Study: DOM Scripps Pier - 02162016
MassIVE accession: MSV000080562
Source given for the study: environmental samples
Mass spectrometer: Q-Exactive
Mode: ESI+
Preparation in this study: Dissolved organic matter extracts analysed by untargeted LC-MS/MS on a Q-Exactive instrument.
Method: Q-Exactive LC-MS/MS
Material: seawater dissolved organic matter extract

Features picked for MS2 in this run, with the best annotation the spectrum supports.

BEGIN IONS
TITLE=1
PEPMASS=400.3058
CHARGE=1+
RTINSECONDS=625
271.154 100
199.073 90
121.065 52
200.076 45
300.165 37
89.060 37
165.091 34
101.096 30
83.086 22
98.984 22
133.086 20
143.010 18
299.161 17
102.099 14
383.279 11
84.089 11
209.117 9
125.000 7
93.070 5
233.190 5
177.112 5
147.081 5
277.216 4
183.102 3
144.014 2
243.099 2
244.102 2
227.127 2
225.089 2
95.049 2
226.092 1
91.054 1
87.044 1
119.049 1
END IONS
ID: Likely formula C22H38O5 ([M+NH4]+, ion C22H42NO5+). Confidence 0.99.
Ranked candidates for C22H38O5 [M+NH4]+: Triton X-45(n=4), CC(C)(C)CC(C)(C)c1ccc(OCCOCCOCCOCCO)cc1, p=0.44; not listed, p=0.56

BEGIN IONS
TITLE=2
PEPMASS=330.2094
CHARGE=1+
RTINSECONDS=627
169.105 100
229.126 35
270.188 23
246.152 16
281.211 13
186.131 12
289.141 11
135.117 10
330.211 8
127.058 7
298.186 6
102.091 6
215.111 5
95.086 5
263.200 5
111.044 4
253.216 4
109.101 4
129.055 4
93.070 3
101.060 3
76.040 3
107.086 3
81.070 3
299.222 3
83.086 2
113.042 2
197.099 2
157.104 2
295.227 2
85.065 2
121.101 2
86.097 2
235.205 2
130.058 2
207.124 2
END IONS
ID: Likely formula C17H31NO3S ([M+H]+, ion C17H32NO3S+). Confidence 0.90.

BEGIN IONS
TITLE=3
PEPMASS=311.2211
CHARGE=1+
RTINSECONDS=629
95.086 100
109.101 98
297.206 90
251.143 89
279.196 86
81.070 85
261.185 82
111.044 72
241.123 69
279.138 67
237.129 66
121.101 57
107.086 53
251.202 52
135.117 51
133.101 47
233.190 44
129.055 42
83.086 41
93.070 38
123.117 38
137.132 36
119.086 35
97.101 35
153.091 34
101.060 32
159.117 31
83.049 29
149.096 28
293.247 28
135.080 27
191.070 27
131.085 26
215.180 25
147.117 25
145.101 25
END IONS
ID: The ion is C18H31O4+. Confidence 0.91.

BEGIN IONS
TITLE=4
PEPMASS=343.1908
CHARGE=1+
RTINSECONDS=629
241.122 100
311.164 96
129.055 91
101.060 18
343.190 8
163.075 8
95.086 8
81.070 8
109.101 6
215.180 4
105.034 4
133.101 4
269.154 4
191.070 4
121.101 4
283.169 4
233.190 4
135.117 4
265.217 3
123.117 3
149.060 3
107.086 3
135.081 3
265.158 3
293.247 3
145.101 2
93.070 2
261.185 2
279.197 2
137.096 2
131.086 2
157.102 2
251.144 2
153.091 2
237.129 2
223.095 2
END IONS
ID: The ion is C21H27O4+. Confidence 1.00.

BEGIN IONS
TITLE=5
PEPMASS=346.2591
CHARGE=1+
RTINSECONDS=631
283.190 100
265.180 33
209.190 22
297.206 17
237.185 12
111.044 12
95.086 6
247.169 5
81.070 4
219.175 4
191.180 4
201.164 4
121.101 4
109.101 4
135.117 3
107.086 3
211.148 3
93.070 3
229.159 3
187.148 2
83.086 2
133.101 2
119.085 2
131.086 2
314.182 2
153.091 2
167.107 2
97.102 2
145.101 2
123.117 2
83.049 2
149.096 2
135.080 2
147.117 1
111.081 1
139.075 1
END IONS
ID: Likely formula C18H32O5 ([M+NH4]+, ion C18H36NO5+). Confidence 0.99.

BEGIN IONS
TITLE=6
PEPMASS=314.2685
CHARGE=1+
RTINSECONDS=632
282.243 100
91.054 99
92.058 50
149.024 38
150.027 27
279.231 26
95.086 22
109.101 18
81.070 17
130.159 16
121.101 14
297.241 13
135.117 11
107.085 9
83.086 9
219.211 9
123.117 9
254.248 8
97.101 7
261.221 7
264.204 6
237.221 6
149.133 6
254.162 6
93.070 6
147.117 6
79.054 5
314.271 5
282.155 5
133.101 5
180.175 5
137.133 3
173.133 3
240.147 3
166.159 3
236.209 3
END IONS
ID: Likely formula C18H35NO3 ([M+H]+, ion C18H36NO3+). Confidence 0.92.

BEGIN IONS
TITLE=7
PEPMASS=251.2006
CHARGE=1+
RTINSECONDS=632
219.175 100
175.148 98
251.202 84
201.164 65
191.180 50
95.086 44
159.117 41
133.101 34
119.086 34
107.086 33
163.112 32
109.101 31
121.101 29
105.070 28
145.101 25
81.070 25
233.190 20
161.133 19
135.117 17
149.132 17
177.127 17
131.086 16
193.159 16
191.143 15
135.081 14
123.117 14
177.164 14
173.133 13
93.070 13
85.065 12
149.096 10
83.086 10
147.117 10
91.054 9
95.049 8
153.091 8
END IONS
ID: The ion is C16H27O2+. Confidence 1.00.

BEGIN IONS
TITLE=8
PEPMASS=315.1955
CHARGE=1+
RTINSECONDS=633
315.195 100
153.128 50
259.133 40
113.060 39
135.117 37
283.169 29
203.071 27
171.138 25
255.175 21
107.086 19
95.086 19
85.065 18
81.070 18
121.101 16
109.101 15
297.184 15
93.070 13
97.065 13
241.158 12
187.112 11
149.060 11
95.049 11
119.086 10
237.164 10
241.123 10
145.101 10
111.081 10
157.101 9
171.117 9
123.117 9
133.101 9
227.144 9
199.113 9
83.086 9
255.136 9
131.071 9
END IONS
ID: The ion is C20H27O3+. Confidence 0.99.

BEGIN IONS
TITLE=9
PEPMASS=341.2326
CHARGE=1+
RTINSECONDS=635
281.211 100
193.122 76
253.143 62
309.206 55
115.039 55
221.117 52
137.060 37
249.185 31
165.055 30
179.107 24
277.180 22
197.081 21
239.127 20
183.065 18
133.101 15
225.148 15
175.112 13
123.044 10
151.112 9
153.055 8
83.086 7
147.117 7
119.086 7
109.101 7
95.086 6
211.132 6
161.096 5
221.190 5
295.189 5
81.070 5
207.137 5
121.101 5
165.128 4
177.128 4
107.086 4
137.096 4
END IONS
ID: Likely formula C19H32O5 ([M+H]+, ion C19H33O5+). Confidence 0.90.

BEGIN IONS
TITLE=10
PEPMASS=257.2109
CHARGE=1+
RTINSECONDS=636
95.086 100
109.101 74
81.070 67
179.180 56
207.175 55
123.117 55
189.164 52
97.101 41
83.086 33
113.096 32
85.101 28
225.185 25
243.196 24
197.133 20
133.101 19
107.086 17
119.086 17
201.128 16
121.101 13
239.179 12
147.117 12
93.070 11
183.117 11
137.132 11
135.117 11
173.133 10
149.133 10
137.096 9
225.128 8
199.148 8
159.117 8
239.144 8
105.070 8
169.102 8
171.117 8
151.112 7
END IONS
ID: Likely formula C15H28O3 ([M+H]+, ion C15H29O3+). Confidence 0.94.
Ranked candidates for C15H28O3 [M+H]+: methyl 12-oxotetradecanoate, CCC(=O)CCCCCCCCCCC(=O)OC, p=0.15; not listed, p=0.85

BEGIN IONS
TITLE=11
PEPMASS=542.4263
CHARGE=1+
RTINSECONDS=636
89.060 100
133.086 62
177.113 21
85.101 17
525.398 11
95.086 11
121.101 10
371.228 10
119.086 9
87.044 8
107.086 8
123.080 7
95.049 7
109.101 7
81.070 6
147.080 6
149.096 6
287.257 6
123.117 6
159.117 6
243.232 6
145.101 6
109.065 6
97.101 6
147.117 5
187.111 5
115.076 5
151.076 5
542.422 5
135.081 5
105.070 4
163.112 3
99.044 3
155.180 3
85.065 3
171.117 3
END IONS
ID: Likely formula C27H56O9 ([M+NH4]+, ion C27H60NO9+). Confidence 0.95.
Ranked candidates for C27H56O9 [M+NH4]+: CCCCCCCCCCCOCCOCCOCCOCCOCCOCCOCCOCCO, p=0.52; not listed, p=0.48

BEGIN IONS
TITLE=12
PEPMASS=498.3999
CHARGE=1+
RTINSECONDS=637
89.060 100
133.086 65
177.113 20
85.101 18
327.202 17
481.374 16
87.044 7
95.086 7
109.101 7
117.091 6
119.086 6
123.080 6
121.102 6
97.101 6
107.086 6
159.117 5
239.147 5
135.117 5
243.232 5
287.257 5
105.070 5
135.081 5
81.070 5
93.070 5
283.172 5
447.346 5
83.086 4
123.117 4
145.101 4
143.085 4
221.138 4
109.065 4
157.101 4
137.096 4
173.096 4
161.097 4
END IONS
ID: Likely formula C25H52O8 ([M+NH4]+, ion C25H56NO8+). Confidence 0.96.
Ranked candidates for C25H52O8 [M+NH4]+: CCCCCCCCCCCOCCOCCOCCOCCOCCOCCOCCO, p=0.37; not listed, p=0.63

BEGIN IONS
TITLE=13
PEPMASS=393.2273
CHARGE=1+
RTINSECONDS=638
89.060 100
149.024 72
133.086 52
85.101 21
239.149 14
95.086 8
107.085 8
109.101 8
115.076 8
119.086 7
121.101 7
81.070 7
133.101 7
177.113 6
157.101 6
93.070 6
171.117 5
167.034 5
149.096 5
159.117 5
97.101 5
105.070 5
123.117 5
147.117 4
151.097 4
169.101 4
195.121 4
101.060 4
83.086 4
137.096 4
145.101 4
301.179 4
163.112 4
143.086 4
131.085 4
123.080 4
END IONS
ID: Likely formula C22H32O6 ([M+H]+, ion C22H33O6+). Confidence 0.95.

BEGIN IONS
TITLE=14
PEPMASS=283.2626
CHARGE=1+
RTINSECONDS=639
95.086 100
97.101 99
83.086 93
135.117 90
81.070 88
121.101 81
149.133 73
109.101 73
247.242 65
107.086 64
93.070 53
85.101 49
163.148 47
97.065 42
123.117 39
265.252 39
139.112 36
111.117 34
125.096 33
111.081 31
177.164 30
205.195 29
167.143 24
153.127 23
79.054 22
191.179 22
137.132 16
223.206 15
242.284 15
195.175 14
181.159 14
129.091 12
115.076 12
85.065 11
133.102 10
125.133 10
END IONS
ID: The ion is C18H35O2+. Confidence 1.00.

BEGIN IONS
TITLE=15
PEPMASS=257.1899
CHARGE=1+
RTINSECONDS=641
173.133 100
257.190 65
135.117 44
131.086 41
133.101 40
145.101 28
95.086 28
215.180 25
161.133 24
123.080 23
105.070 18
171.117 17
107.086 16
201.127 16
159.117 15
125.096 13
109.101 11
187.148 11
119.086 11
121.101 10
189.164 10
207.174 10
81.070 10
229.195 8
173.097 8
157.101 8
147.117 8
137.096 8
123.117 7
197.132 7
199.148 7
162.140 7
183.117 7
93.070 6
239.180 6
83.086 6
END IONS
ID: The ion is C18H25O+. Confidence 1.00.

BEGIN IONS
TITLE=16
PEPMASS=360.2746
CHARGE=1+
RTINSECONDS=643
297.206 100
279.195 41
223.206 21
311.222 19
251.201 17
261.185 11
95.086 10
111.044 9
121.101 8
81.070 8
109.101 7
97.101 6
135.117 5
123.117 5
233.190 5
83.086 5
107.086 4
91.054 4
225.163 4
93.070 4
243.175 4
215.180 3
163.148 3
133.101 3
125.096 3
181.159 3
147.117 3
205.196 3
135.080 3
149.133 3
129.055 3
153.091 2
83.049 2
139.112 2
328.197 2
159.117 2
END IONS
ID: The ion is C19H38NO5+. Confidence 1.00.

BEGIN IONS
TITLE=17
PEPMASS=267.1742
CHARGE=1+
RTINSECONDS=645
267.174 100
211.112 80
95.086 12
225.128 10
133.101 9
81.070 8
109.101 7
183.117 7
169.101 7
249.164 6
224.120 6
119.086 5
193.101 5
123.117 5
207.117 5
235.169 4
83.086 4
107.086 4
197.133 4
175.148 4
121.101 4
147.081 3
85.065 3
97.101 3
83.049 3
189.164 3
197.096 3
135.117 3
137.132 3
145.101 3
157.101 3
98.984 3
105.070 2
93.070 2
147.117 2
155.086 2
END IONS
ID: The ion is C19H23O+. Confidence 1.00.

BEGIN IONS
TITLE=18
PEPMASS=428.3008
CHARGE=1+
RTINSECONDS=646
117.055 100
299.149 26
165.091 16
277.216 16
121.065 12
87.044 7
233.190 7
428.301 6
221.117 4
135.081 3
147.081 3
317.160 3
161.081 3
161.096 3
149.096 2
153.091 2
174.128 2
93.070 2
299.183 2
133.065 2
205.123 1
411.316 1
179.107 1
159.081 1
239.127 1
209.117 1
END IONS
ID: Likely formula C23H38O6 ([M+NH4]+, ion C23H42NO6+). Confidence 0.99.
Ranked candidates for C23H38O6 [M+NH4]+: COC(=O)COCCOCCOCCOc1ccc(C(C)(C)CC(C)(C)C)cc1 (in silico), p=0.20; CCCCCCCCc1ccc(OCCOCCOCCOCC(=O)OC)cc1, p=0.04; not listed, p=0.76
